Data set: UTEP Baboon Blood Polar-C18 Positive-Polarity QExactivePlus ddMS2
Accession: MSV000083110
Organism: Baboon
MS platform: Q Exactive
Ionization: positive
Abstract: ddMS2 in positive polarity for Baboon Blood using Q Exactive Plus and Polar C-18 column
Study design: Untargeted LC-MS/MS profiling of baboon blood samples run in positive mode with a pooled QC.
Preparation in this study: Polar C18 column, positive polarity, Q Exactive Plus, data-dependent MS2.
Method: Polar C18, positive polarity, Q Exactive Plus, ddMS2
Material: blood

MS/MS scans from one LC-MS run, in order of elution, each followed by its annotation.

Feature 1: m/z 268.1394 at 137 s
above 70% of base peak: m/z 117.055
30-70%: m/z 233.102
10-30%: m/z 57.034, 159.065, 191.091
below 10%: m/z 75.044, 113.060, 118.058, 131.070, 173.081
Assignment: Likely formula C10H18O7 ([M+NH4]+, ion C10H22NO7+). Estimated probability 0.99.
Ranked candidates for C10H18O7 [M+NH4]+: CC(=O)OCC(CO)OC(CO)COC(C)=O: 16% | [2-acetyloxy-3-(2,3-dihydroxypropoxy)propyl] acetate, CC(=O)OCC(COCC(O)CO)OC(C)=O: 9% | [3-(3-acetyloxy-2-hydroxypropoxy)-2-hydroxypropyl] acetate, CC(=O)OCC(O)COCC(O)COC(C)=O: 5% | CC(=O)OCC(COC(CO)CO)OC(C)=O (in silico): 4% | [3-(2-acetyloxy-3-hydroxypropoxy)-2-hydroxypropyl] acetate, CC(=O)OCC(O)COCC(CO)OC(C)=O: 4% | not listed: 62%
Peaks: 233.102 C10H17O6+ (loss of H2O + NH3) | 191.091 C8H15O5+ (loss of C2H7NO2) | 173.081 C8H13O4+ (loss of C2H9NO3) | 159.065 C7H11O4+ (loss of C3H11NO3) | 131.070 C6H11O3+ (loss of C4H11NO4) | 117.055 C5H9O3+ (loss of C5H13NO4) | 113.060 C6H9O2+ (loss of C4H13NO5) | 75.044 C3H7O2+ (loss of C7H15NO5) | 57.034 C3H5O+

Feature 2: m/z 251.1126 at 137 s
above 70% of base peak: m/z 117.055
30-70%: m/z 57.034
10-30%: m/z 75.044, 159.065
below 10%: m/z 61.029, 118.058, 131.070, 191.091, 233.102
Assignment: Likely formula C10H18O7 ([M+H]+, ion C10H19O7+). Estimated probability 1.00.
Ranked candidates for C10H18O7 [M+H]+: CC(=O)OCC(CO)OC(CO)COC(C)=O: 18% | [2-acetyloxy-3-(2,3-dihydroxypropoxy)propyl] acetate, CC(=O)OCC(COCC(O)CO)OC(C)=O: 10% | CC(=O)OC(CO)COCC(CO)OC(C)=O: 6% | [3-(2-acetyloxy-3-hydroxypropoxy)-2-hydroxypropyl] acetate, CC(=O)OCC(O)COCC(CO)OC(C)=O: 5% | [3-(3-acetyloxy-2-hydroxypropoxy)-2-hydroxypropyl] acetate, CC(=O)OCC(O)COCC(O)COC(C)=O: 5% | not listed: 56%
Peaks: 233.102 C10H17O6+ (loss of H2O) | 191.091 C8H15O5+ (loss of C2H4O2) | 159.065 C7H11O4+ (loss of C3H8O3) | 131.070 C6H11O3+ (loss of C4H8O4) | 117.055 C5H9O3+ (loss of C5H10O4) | 75.044 C3H7O2+ (loss of C7H12O5) | 61.029 C2H5O2+ (loss of C8H14O5) | 57.034 C3H5O+ (loss of C7H14O6)

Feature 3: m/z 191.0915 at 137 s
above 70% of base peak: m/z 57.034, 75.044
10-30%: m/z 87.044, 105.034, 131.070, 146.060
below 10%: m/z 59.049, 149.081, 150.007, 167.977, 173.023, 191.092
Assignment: Composition C8H15O5+; not identified further. Possibly formed in the source. Estimated probability 0.99.
Peaks: 191.092 C8H15O5+ (precursor) | 149.081 C6H13O4+ (loss of C2H2O) | 131.070 C6H11O3+ (loss of C2H4O2) | 105.034 C7H5O+ (loss of CH10O4) | 87.044 C4H7O2+ (loss of C4H8O3) | 75.044 C3H7O2+ (loss of C5H8O3) | 59.049 C3H7O+ (loss of C5H8O4) | 57.034 C3H5O+ (loss of C5H10O4)

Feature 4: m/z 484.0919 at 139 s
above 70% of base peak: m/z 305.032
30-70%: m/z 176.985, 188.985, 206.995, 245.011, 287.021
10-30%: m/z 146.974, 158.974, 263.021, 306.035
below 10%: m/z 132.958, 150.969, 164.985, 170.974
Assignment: Unknown.

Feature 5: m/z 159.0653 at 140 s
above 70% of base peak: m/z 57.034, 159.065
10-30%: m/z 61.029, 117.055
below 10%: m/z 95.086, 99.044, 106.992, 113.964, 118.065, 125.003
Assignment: Composition C7H11O4+; not identified further. Possibly formed in the source. Estimated probability 0.98.
Peaks: 159.065 C7H11O4+ (precursor) | 117.055 C5H9O3+ (loss of C2H2O) | 99.044 C5H7O2+ (loss of C2H4O2) | 61.029 C2H5O2+ (loss of C5H6O2) | 57.034 C3H5O+ (loss of C4H6O3)
